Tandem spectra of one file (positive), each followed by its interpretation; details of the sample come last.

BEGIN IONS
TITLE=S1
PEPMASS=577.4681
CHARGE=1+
69.0707 23 C5H9+
81.0706 21 C6H9+
83.0863 38 C6H11+
95.0861 23 C7H11+
97.1018 58 C7H13+
109.1018 19 C8H13+
111.1173 37 C8H15+
121.1017 29 C9H13+
135.1172 29 C10H15+
147.1171 17 C11H15+
161.1328 19 C12H17+
217.1956 99 C16H25+
235.2060 100 C16H27O+
253.2167 95 C16H29O2+
END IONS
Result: The ion is C32H65O8+. (p = 1.00). Elutes at 791 s.
Ranked candidates for C16H32O4 [2M+H]+: 0.19 10,16-dihydroxyhexadecanoic acid, O=C(O)CCCCCCCCC(O)CCCCCCO; 0.08 9,16-dihydroxy-palmitic acid, O=C(O)CCCCCCCC(O)CCCCCCCO; 0.05 11,16-dihydroxyhexadecanoic acid, O=C(O)CCCCCCCCCC(O)CCCCCO; 0.04 6,16-dihydroxyhexadecanoic acid, O=C(O)CCCCC(O)CCCCCCCCCCO; 0.03 7,16-dihydroxyhexadecanoic acid, O=C(O)CCCCCC(O)CCCCCCCCCO; 0.61 not listed

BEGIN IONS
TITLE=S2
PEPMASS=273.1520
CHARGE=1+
81.0706 17 C6H9+ (loss of C8H16O3S)
95.0862 20 C7H11+ (loss of C7H14O3S)
107.0860 26 C8H11+ (loss of C6H14O3S)
109.1017 20 C8H13+ (loss of C6H12O3S)
121.1016 21 C9H13+ (loss of C5H12O3S)
125.0965 21 C8H13O+ (loss of C6H12O2S)
133.1016 23 C10H13+ (loss of C4H12O3S)
147.1171 18 C11H15+ (loss of C3H10O3S)
175.1485 23 C13H19+ (loss of CH6O3S)
197.1000 51 C11H17OS+ (loss of C3H8O2)
203.1438 24 C14H19O+ (loss of H6O2S)
237.1308 38 C14H21OS+ (loss of 2 H2O)
255.1417 100 C14H23O2S+ (loss of H2O)
273.1516 18 precursor
END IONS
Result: Level 4: C14H25O3S+. Elutes at 792 s.

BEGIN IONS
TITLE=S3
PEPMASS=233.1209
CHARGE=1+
83.0499 4
89.0426 32 C4H9S+ (loss of C7H12O3)
93.0705 13 C7H9+ (loss of C4H12O3S)
101.0602 48 C5H9O2+ (loss of C6H12OS)
107.0861 8 C8H11+ (loss of C3H10O3S)
111.0446 13 C6H7O2+ (loss of C5H14OS)
121.1016 7 C9H13+ (loss of C2H8O3S)
123.1172 6 C9H15+ (loss of C2H6O3S)
129.0549 100 C6H9O3+ (loss of C5H12S)
135.1171 19 C10H15+ (loss of CH6O3S)
139.1119 4
167.1071 8 C10H15O2+ (loss of CH6OS)
187.1486 7
215.1441 4
END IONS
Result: Level 4: C11H21O3S+. Elutes at 793 s.

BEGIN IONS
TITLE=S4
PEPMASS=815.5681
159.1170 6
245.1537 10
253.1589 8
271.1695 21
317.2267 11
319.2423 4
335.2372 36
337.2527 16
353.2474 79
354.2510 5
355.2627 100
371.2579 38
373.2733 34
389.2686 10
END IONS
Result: No confident match or formula. Elutes at 795 s.

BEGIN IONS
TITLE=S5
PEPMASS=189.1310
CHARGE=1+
55.0552 16 C4H7+ (loss of C6H14OS)
67.0551 44 C5H7+ (loss of C5H14OS)
69.0708 31 C5H9+ (loss of C5H12OS)
71.0500 11 C4H7O+ (loss of C6H14S)
75.0271 11 C3H7S+ (loss of C7H14O)
81.0706 100 C6H9+ (loss of C4H12OS)
93.0705 13 C7H9+ (loss of C3H12OS)
95.0862 17 C7H11+ (loss of C3H10OS)
97.1019 26 C7H13+ (loss of C3H8OS)
121.1017 13 C9H13+ (loss of CH8OS)
123.1172 19 C9H15+ (loss of CH6OS)
125.0967 12 C8H13O+ (loss of C2H8S)
139.1120 22 C9H15O+ (loss of CH6S)
189.1290 17
END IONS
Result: The ion is C10H21OS+. (p = 0.98). Elutes at 795 s.

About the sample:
Source: Mus musculus
Mass spectrometer: Q-Exactive
Study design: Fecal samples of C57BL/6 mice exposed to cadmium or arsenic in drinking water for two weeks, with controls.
Time: 2 weeks exposure
Material: feces
Strain: C57BL/6
Medium: drinking water
Method: nanoLC Q-Exactive positive DDA
Title: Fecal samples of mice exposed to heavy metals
Tags: C57BL/6, heavy metal exposure, gut microbiome, gut metabolites
